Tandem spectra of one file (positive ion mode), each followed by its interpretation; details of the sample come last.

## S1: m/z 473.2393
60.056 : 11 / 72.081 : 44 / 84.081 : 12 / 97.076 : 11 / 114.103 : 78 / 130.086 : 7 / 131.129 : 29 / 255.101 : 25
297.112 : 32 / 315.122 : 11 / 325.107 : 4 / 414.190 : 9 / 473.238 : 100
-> C24H33N4O6+; most likely C24H32N4O6 as [M+H]+. No structure assigned. Confidence 0.93. Elutes at 186 s.
Annotated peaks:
- 72.081 C4H10N+
- 84.081 C5H10N+
- 97.076 C5H9N2+
- 114.103 C5H12N3+
- 130.086 C6H12NO2+
- 131.129 C5H15N4+
- 255.101 C16H15O3+
- 297.112 C18H17O4+
- 315.122 C18H19O5+
- 325.107 C19H17O5+
- 473.238 C24H33N4O6+ precursor

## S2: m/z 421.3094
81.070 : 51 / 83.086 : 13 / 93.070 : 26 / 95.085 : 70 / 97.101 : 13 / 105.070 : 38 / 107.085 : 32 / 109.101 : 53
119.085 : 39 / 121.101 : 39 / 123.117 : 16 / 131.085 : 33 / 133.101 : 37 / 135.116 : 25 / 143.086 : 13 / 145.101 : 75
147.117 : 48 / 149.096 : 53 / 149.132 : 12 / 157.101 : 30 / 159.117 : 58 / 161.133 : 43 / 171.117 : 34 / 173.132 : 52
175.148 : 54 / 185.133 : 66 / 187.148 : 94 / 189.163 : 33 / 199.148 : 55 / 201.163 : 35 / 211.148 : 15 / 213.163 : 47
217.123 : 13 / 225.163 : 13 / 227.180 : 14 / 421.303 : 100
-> Unknown. Elutes at 334 s.

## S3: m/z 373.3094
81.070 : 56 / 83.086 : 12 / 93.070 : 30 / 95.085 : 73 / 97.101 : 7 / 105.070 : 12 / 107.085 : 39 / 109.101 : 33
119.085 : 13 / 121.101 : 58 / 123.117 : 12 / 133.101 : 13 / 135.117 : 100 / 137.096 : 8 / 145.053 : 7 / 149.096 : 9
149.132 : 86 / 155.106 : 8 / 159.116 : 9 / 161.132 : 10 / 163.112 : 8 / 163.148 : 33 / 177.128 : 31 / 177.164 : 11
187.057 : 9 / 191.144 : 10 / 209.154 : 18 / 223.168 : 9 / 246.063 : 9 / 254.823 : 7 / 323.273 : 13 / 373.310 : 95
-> Composition C25H41O2+; not identified further. Likely class: Steroids and steroid derivatives. Confidence 1.00. Elutes at 479 s.
Ranked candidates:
- COC(=O)CCC(C)C1CCC2C3CCC4CC(O)CCC4(C)C3CCC12C as [M+H-H2O]+: 0.38
- COC(=O)CCC(C)C1CCC2C3CCC4CCCCC4(C)C3=CCC12C as [M+H]+: 0.07
- COC(=O)CCC(C)C1CCC2C3CCC4CCC(O)CC4(C)C3CCC12C as [M+H-H2O]+: 0.03
- CC(CCC(=O)OCO)C1CCC2C3CCC4CCCCC4(C)C3CCC12C as [M+H-H2O]+: 0.03
- COC(=O)CCC(C)C1CCC2C3CCC4(O)CCCCC4(C)C3CCC12C as [M+H-H2O]+: 0.03
- not listed: 0.46
Annotated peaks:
- 81.070 C6H9+
- 83.086 C6H11+
- 93.070 C7H9+
- 95.085 C7H11+
- 97.101 C7H13+
- 105.070 C8H9+
- 107.085 C8H11+
- 109.101 C8H13+
- 119.085 C9H11+
- 121.101 C9H13+
- 123.117 C9H15+
- 133.101 C10H13+
- 135.117 C10H15+
- 137.096 C9H13O+
- 149.096 C10H13O+
- 149.132 C11H17+
- 155.106 C9H15O2+
- 159.116 C12H15+
- 161.132 C12H17+
- 163.112 C11H15O+
- 163.148 C12H19+
- 177.128 C12H17O+
- 177.164 C13H21+
- 191.144 C13H19O+
- 209.154 C13H21O2+
- 323.273 C24H35+ (loss of CH6O2)
- 373.310 C25H41O2+ precursor

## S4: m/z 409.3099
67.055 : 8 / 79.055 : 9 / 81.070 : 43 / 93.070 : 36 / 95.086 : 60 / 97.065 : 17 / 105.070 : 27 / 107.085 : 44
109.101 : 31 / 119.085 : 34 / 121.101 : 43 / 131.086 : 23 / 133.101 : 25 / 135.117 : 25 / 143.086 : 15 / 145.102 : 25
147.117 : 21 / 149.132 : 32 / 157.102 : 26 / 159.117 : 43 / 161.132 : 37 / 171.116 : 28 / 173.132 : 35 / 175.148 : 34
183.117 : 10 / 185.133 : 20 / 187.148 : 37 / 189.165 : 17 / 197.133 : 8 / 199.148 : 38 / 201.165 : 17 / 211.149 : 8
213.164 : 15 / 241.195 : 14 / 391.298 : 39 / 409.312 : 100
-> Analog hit: enoxolone | CC1(C(=O)O)CCC2(C)CCC3(C)C(=CC(=O)C4C5(C)CCC(O)C(C)(C)C5CCC43C)C2C1 | [M+H-H2O]+ | delta -44.0262 | -C2H4O. (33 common, 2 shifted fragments) That gives C28H41O2+. The formula is firmer than the structure. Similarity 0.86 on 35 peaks. Elutes at 289 s.
Annotated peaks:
- 67.055 C5H7+
- 79.055 C6H7+
- 81.070 C6H9+
- 93.070 C7H9+
- 95.086 C7H11+
- 105.070 C8H9+
- 107.085 C8H11+
- 109.101 C8H13+
- 119.085 C9H11+
- 121.101 C9H13+
- 131.086 C10H11+
- 133.101 C10H13+
- 135.117 C10H15+
- 143.086 C11H11+
- 145.102 C11H13+
- 147.117 C11H15+
- 149.132 C11H17+
- 157.102 C12H13+
- 159.117 C12H15+
- 161.132 C12H17+
- 171.116 C13H15+
- 173.132 C13H17+
- 175.148 C13H19+
- 183.117 C14H15+
- 187.148 C14H19+
- 189.165 C14H21+
- 199.148 C15H19+
- 241.195 C18H25+
- 391.298 C28H39O+ (loss of H2O)
- 409.312 C28H41O2+ precursor

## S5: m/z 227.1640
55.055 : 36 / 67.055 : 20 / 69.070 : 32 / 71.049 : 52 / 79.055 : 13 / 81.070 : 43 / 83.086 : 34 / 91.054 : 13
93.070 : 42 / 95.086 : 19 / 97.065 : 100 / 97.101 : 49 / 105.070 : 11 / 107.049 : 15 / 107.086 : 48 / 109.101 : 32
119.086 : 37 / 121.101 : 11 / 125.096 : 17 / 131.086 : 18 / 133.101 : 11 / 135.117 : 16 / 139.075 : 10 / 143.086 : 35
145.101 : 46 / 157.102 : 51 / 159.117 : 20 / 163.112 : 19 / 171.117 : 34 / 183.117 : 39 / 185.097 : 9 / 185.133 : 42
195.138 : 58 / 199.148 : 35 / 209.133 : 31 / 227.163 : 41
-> Composition C13H23O3+; not identified further. Confidence 1.00. Elutes at 256 s.
Annotated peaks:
- 55.055 C4H7+
- 67.055 C5H7+
- 69.070 C5H9+
- 71.049 C4H7O+
- 79.055 C6H7+
- 81.070 C6H9+
- 83.086 C6H11+
- 91.054 C7H7+
- 93.070 C7H9+
- 95.086 C7H11+
- 97.065 C6H9O+
- 97.101 C7H13+
- 105.070 C8H9+
- 107.049 C7H7O+
- 107.086 C8H11+
- 109.101 C8H13+
- 119.086 C9H11+
- 121.101 C9H13+
- 125.096 C8H13O+
- 131.086 C10H11+ (loss of C3H12O3)
- 133.101 C10H13+ (loss of C3H10O3)
- 135.117 C10H15+ (loss of C3H8O3)
- 139.075 C8H11O2+ (loss of C5H12O)
- 143.086 C11H11+ (loss of C2H12O3)
- 145.101 C11H13+ (loss of C2H10O3)
- 157.102 C12H13+ (loss of CH10O3)
- 159.117 C12H15+ (loss of CH8O3)
- 163.112 C11H15O+ (loss of C2H8O2)
- 195.138 C12H19O2+ (loss of CH4O)
- 227.163 C13H23O3+ precursor

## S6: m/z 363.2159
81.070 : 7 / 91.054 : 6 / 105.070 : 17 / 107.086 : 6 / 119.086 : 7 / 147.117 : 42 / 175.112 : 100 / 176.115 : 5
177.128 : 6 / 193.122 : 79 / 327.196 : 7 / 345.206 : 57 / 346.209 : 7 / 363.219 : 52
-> No confident match or formula. Elutes at 220 s.

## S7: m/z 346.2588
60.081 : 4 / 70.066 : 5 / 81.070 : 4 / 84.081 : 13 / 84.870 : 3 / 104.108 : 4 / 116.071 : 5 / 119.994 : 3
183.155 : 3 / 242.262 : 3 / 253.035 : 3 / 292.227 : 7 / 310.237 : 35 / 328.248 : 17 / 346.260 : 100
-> C18H36NO5+; most likely C18H35NO5 as [M+H]+. No structure assigned. Confidence 0.78. Elutes at 169 s.
Ranked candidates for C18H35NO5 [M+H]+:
- CC1NC(CCC(O)CCCCCCC(O)CC(=O)O)CCC1O: 0.26
- OCCCC(O)CCCCCC=CCCC1NC(CO)C(O)C1O (in silico): 0.03
- not listed: 0.71
Annotated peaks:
- 60.081 C3H10N+
- 70.066 C4H8N+
- 81.070 C6H9+
- 84.081 C5H10N+
- 104.108 C5H14NO+
- 116.071 C5H10NO2+
- 292.227 C18H30NO2+ (loss of 3 H2O)
- 310.237 C18H32NO3+ (loss of 2 H2O)
- 328.248 C18H34NO4+ (loss of H2O)
- 346.260 C18H36NO5+ precursor

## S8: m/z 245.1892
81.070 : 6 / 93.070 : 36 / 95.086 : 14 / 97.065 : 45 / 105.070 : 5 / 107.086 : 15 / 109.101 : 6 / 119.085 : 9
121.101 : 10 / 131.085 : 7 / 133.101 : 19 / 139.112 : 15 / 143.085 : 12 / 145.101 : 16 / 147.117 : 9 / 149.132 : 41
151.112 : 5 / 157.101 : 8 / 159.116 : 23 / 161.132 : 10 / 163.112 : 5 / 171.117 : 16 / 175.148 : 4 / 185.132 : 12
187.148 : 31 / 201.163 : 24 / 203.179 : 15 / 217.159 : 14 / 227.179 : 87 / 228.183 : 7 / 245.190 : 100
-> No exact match. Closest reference: Dehydroepiandrosterone, CC12CCC3C(CC=C4CC(O)CCC43C)C1CCC2=O ([M+H-H2O]+ 271.2056), shifted by -26.0157 (-C2H2). 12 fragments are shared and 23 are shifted. Ion formula C17H25O+. Treat the relationship as a lead only. Elutes at 486 s.
Annotated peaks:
- 81.070 C6H9+
- 93.070 C7H9+
- 95.086 C7H11+
- 97.065 C6H9O+
- 105.070 C8H9+
- 107.086 C8H11+
- 109.101 C8H13+
- 119.085 C9H11+
- 121.101 C9H13+
- 131.085 C10H11+
- 133.101 C10H13+
- 143.085 C11H11+
- 145.101 C11H13+
- 147.117 C11H15+ (loss of C6H10O)
- 149.132 C11H17+ (loss of C6H8O)
- 151.112 C10H15O+ (loss of C7H10)
- 157.101 C12H13+ (loss of C5H12O)
- 159.116 C12H15+ (loss of C5H10O)
- 161.132 C12H17+ (loss of C5H8O)
- 163.112 C11H15O+ (loss of C6H10)
- 171.117 C13H15+ (loss of C4H10O)
- 175.148 C13H19+ (loss of C4H6O)
- 185.132 C14H17+ (loss of C3H8O)
- 187.148 C14H19+ (loss of C3H6O)
- 201.163 C15H21+ (loss of C2H4O)
- 203.179 C15H23+ (loss of C2H2O)
- 227.179 C17H23+ (loss of H2O)
- 245.190 C17H25O+ precursor

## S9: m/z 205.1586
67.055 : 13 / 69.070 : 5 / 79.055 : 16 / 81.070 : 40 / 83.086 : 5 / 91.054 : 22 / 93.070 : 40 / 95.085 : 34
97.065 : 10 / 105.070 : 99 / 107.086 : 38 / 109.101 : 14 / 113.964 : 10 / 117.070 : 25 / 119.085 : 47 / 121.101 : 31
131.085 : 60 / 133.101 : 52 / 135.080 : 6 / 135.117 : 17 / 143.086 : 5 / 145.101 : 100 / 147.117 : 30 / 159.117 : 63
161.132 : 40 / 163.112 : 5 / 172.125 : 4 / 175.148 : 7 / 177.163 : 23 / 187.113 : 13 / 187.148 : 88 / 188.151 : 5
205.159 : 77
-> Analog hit: Androsterone | CC12CCC3C(CCC4CC(O)CCC43C)C1CCC2=O | [M+H-H2O]+ | delta -68.0626 | -C5H8. 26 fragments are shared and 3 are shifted. Ion formula C14H21O+. Treat the relationship as a lead only. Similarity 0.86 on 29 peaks. Elutes at 284 s.
Annotated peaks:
- 67.055 C5H7+
- 69.070 C5H9+
- 79.055 C6H7+
- 81.070 C6H9+
- 83.086 C6H11+
- 91.054 C7H7+
- 93.070 C7H9+
- 95.085 C7H11+
- 97.065 C6H9O+
- 105.070 C8H9+
- 107.086 C8H11+ (loss of C6H10O)
- 109.101 C8H13+ (loss of C6H8O)
- 117.070 C9H9+ (loss of C5H12O)
- 119.085 C9H11+ (loss of C5H10O)
- 121.101 C9H13+ (loss of C5H8O)
- 131.085 C10H11+ (loss of C4H10O)
- 133.101 C10H13+ (loss of C4H8O)
- 135.117 C10H15+ (loss of C4H6O)
- 143.086 C11H11+ (loss of C3H10O)
- 145.101 C11H13+ (loss of C3H8O)
- 147.117 C11H15+ (loss of C3H6O)
- 159.117 C12H15+ (loss of C2H6O)
- 161.132 C12H17+ (loss of C2H4O)
- 163.112 C11H15O+ (loss of C3H6)
- 175.148 C13H19+ (loss of CH2O)
- 187.148 C14H19+ (loss of H2O)
- 205.159 C14H21O+ precursor

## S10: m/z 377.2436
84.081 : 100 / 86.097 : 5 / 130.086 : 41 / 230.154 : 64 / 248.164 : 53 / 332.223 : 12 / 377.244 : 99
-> Best ion formula, uncertain: C21H33N2O4+. Another ion of the same compound would help confirm this. Confidence 0.61. Elutes at 176 s.
Annotated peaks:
- 84.081 C5H10N+
- 86.097 C5H12N+
- 130.086 C6H12NO2+
- 230.154 C15H20NO+
- 248.164 C15H22NO2+
- 332.223 C20H30NO3+ (loss of CH3NO)
- 377.244 C21H33N2O4+ precursor

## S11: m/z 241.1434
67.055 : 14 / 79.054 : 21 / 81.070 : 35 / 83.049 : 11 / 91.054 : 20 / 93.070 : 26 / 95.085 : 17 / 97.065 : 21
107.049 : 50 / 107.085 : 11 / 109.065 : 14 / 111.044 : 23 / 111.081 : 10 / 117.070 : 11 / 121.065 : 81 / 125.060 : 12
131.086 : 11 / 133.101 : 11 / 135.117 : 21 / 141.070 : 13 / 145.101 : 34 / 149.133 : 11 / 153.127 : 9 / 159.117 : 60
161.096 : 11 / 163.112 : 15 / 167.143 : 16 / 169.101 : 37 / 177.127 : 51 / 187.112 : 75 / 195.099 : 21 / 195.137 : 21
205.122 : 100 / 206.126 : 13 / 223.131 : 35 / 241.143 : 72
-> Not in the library, but it fragments like Isolactarorufin (CC1(C)CC2C(C1)C(C)(O)C13CC1(COC3=O)C2O) offset by -26.0157 = -C2H2. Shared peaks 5, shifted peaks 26. Ion C13H21O4+, neutral C13H20O4. Treat the relationship as a lead only. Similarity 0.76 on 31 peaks. Elutes at 179 s.
Annotated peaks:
- 67.055 C5H7+
- 79.054 C6H7+
- 81.070 C6H9+
- 91.054 C7H7+
- 93.070 C7H9+
- 95.085 C7H11+
- 107.049 C7H7O+
- 107.085 C8H11+
- 109.065 C7H9O+
- 117.070 C9H9+
- 121.065 C8H9O+
- 131.086 C10H11+
- 133.101 C10H13+
- 135.117 C10H15+
- 141.070 C11H9+
- 145.101 C11H13+ (loss of C2H8O4)
- 149.133 C11H17+ (loss of C2H4O4)
- 159.117 C12H15+ (loss of CH6O4)
- 161.096 C11H13O+ (loss of C2H8O3)
- 163.112 C11H15O+ (loss of C2H6O3)
- 169.101 C13H13+ (loss of H8O4)
- 177.127 C12H17O+ (loss of CH2O2 + H2O)
- 187.112 C13H15O+ (loss of 3 H2O)
- 195.137 C12H19O2+ (loss of CH2O2)
- 205.122 C13H17O2+ (loss of 2 H2O)
- 241.143 C13H21O4+ precursor

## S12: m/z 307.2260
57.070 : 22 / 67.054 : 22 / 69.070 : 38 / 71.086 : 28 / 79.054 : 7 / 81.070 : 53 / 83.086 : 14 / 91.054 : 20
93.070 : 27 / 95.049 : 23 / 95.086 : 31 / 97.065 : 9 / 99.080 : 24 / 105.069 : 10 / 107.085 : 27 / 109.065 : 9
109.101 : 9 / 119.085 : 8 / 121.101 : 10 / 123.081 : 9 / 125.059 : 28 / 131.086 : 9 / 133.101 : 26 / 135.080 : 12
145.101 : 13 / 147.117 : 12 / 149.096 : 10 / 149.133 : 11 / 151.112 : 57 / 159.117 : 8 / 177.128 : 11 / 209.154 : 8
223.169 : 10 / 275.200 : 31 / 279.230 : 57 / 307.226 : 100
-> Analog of FA 18:3;O; mass difference +12.0000, +C. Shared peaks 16, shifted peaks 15. So [M+H]+ of C19H30O3. Treat the relationship as a lead only. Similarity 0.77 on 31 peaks. Elutes at 362 s.
Annotated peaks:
- 57.070 C4H9+
- 67.054 C5H7+
- 69.070 C5H9+
- 71.086 C5H11+
- 79.054 C6H7+
- 81.070 C6H9+
- 83.086 C6H11+
- 91.054 C7H7+
- 93.070 C7H9+
- 95.049 C6H7O+
- 95.086 C7H11+
- 97.065 C6H9O+
- 99.080 C6H11O+
- 105.069 C8H9+
- 107.085 C8H11+
- 109.065 C7H9O+
- 109.101 C8H13+
- 119.085 C9H11+
- 121.101 C9H13+
- 123.081 C8H11O+
- 131.086 C10H11+
- 133.101 C10H13+
- 135.080 C9H11O+
- 145.101 C11H13+
- 147.117 C11H15+
- 149.096 C10H13O+
- 149.133 C11H17+
- 151.112 C10H15O+
- 159.117 C12H15+
- 177.128 C12H17O+
- 307.226 C19H31O3+ precursor

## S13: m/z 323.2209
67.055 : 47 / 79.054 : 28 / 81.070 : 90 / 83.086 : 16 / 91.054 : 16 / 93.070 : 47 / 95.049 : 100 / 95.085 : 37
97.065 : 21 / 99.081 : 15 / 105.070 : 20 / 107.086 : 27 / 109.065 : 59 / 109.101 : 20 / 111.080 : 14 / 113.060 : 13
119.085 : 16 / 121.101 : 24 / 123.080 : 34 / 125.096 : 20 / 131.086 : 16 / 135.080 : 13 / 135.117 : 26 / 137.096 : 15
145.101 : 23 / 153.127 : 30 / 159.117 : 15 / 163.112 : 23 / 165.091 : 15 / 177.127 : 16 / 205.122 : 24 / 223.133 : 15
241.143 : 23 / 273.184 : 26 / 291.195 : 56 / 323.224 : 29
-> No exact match. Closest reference: FA 18:3;O2 ([M+H-H2O]+ 293.2111), shifted by +30.0106 (+CH2O). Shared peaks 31, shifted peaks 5. That gives C19H31O4+. Treat the relationship as a lead only. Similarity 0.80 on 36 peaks. Elutes at 244 s.
Annotated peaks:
- 67.055 C5H7+
- 79.054 C6H7+
- 81.070 C6H9+
- 83.086 C6H11+
- 91.054 C7H7+
- 93.070 C7H9+
- 95.049 C6H7O+
- 95.085 C7H11+
- 97.065 C6H9O+
- 99.081 C6H11O+
- 105.070 C8H9+
- 107.086 C8H11+
- 109.065 C7H9O+
- 109.101 C8H13+
- 111.080 C7H11O+
- 113.060 C6H9O2+
- 119.085 C9H11+
- 121.101 C9H13+
- 123.080 C8H11O+
- 125.096 C8H13O+
- 131.086 C10H11+
- 135.080 C9H11O+
- 135.117 C10H15+
- 137.096 C9H13O+
- 145.101 C11H13+
- 159.117 C12H15+
- 163.112 C11H15O+
- 165.091 C10H13O2+
- 177.127 C12H17O+
- 205.122 C13H17O2+
- 223.133 C13H19O3+
- 323.224 C19H31O4+ precursor

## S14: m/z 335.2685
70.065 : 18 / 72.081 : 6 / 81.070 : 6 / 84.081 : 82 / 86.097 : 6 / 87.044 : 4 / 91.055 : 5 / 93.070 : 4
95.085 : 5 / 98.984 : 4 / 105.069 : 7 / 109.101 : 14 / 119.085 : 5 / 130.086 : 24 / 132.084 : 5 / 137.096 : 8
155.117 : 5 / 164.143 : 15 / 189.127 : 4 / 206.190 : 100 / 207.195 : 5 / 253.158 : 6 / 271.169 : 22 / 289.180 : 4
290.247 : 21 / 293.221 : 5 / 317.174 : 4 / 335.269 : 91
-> Composition C20H35N2O2+; not identified further. Confidence 0.92. Elutes at 199 s.
Annotated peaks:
- 70.065 C4H8N+
- 72.081 C4H10N+
- 81.070 C6H9+
- 84.081 C5H10N+
- 86.097 C5H12N+
- 87.044 C4H7O2+
- 91.055 C7H7+
- 93.070 C7H9+
- 95.085 C7H11+
- 105.069 C8H9+
- 109.101 C8H13+
- 119.085 C9H11+
- 130.086 C6H12NO2+
- 137.096 C9H13O+
- 155.117 C8H15N2O+
- 164.143 C11H18N+
- 189.127 C13H17O+
- 206.190 C14H24N+
- 290.247 C19H32NO+ (loss of CH3NO)
- 335.269 C20H35N2O2+ precursor

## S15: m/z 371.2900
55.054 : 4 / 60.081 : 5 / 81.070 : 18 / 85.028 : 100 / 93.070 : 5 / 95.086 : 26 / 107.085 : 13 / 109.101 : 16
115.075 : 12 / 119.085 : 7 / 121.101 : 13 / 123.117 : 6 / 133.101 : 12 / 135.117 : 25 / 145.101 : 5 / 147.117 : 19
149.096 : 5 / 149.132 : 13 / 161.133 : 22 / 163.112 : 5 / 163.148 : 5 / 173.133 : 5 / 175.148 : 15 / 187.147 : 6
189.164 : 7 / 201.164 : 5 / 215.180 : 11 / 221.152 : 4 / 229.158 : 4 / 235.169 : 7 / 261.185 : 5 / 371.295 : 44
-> Formula C20H38N2O4 ([M+H]+), rings plus double bonds: 3. No structure assigned. Elutes at 365 s.
Annotated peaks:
- 55.054 C4H7+
- 60.081 C3H10N+
- 81.070 C6H9+
- 85.028 C4H5O2+
- 93.070 C7H9+
- 95.086 C7H11+
- 107.085 C8H11+
- 109.101 C8H13+
- 115.075 C6H11O2+
- 119.085 C9H11+
- 121.101 C9H13+
- 123.117 C9H15+
- 133.101 C10H13+
- 135.117 C10H15+
- 145.101 C11H13+
- 147.117 C11H15+
- 149.096 C10H13O+
- 149.132 C11H17+
- 161.133 C12H17+
- 163.112 C11H15O+
- 163.148 C12H19+
- 173.133 C13H17+
- 175.148 C13H19+
- 187.147 C14H19+
- 189.164 C14H21+
- 201.164 C15H21+
- 261.185 C17H25O2+

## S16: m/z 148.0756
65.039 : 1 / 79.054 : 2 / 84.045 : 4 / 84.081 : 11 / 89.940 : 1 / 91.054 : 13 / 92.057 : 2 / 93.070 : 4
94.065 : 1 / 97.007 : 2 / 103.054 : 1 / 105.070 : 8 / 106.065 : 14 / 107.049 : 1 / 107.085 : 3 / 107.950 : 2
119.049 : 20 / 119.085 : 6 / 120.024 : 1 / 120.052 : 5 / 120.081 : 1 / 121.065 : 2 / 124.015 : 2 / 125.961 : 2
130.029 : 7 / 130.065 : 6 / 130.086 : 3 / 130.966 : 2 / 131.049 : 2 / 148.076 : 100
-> Composition C9H10NO+; not identified further. Confidence 1.00. Elutes at 181 s.
Annotated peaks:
- 65.039 C5H5+ (loss of C4H5NO)
- 79.054 C6H7+ (loss of C3H3NO)
- 84.045 C4H6NO+ (loss of C5H4)
- 91.054 C7H7+ (loss of C2H3NO)
- 93.070 C7H9+ (loss of C2HNO)
- 94.065 C6H8N+ (loss of C3H2O)
- 103.054 C8H7+ (loss of CH3NO)
- 105.070 C8H9+ (loss of HNCO)
- 106.065 C7H8N+ (loss of C2H2O)
- 107.049 C7H7O+ (loss of C2H3N)
- 119.049 C8H7O+ (loss of CH3N)
- 120.081 C8H10N+ (loss of CO)
- 121.065 C8H9O+ (loss of HCN)
- 130.065 C9H8N+ (loss of H2O)
- 131.049 C9H7O+ (loss of NH3)
- 148.076 C9H10NO+ precursor

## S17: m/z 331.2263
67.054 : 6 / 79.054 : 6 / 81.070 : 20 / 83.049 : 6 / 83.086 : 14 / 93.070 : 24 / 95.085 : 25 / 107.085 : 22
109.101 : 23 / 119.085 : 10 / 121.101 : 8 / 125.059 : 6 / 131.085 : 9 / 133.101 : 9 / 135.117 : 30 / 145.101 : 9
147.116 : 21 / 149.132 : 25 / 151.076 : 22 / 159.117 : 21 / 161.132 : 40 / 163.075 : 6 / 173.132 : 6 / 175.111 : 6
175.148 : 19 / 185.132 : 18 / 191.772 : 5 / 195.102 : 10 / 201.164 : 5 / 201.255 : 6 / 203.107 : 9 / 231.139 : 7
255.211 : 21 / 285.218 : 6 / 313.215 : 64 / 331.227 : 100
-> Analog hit: Androsterone | CC12CCC3C(CCC4CC(O)CCC43C)C1CCC2=O | [M+H-H2O]+ | delta +58.0055 | +C2H2O2. 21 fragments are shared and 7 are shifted. Ion formula C21H31O3+. The link is tentative. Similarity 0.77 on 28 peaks. Elutes at 250 s.
Annotated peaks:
- 67.054 C5H7+
- 79.054 C6H7+
- 81.070 C6H9+
- 83.086 C6H11+
- 93.070 C7H9+
- 95.085 C7H11+
- 107.085 C8H11+
- 109.101 C8H13+
- 119.085 C9H11+
- 121.101 C9H13+
- 125.059 C7H9O2+
- 131.085 C10H11+
- 133.101 C10H13+
- 135.117 C10H15+
- 145.101 C11H13+
- 147.116 C11H15+
- 149.132 C11H17+
- 151.076 C9H11O2+
- 159.117 C12H15+
- 161.132 C12H17+
- 163.075 C10H11O2+
- 173.132 C13H17+
- 175.148 C13H19+
- 185.132 C14H17+
- 195.102 C11H15O3+
- 201.164 C15H21+
- 203.107 C13H15O2+
- 231.139 C15H19O2+
- 255.211 C19H27+ (loss of C2H4O3)
- 313.215 C21H29O2+ (loss of H2O)
- 331.227 C21H31O3+ precursor

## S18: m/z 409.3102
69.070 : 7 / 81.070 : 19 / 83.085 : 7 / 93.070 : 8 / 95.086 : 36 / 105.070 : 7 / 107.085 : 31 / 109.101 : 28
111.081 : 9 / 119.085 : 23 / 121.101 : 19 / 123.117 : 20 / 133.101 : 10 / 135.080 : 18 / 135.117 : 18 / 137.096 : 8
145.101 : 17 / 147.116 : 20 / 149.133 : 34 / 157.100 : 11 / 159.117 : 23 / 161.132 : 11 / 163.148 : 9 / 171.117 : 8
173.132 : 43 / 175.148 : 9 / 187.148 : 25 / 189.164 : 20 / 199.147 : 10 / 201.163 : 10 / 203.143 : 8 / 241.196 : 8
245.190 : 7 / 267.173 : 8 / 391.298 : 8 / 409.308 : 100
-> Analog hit: enoxolone | CC1(C(=O)O)CCC2(C)CCC3(C)C(=CC(=O)C4C5(C)CCC(O)C(C)(C)C5CCC43C)C2C1 | [M+H-H2O]+ | delta -44.0262 | -C2H4O. 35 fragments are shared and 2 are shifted. That gives C28H41O2+. Treat the relationship as a lead only. Elutes at 380 s.
Annotated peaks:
- 69.070 C5H9+
- 81.070 C6H9+
- 83.085 C6H11+
- 93.070 C7H9+
- 95.086 C7H11+
- 105.070 C8H9+
- 107.085 C8H11+
- 109.101 C8H13+
- 119.085 C9H11+
- 121.101 C9H13+
- 123.117 C9H15+
- 133.101 C10H13+
- 135.080 C9H11O+
- 135.117 C10H15+
- 145.101 C11H13+
- 147.116 C11H15+
- 149.133 C11H17+
- 157.100 C12H13+
- 159.117 C12H15+
- 161.132 C12H17+
- 163.148 C12H19+
- 171.117 C13H15+
- 173.132 C13H17+
- 175.148 C13H19+
- 187.148 C14H19+
- 189.164 C14H21+
- 199.147 C15H19+
- 201.163 C15H21+
- 241.196 C18H25+
- 391.298 C28H39O+ (loss of H2O)
- 409.308 C28H41O2+ precursor

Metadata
Organism or sample type: Mus musculus
Acquired on: Q Exactive
Preparation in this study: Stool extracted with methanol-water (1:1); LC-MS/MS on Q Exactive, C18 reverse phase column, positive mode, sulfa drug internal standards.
Treatment: MV
Extract: methanol-water (1:1)
Material: stool
Latitude and longitude as deposited: 42.06 N, 87.67 W
Strain: C57BL/6N
Sleep: sleep deprivation
Method: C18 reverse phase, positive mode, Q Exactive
Time: post stress
Title: ONR Primary - Stool
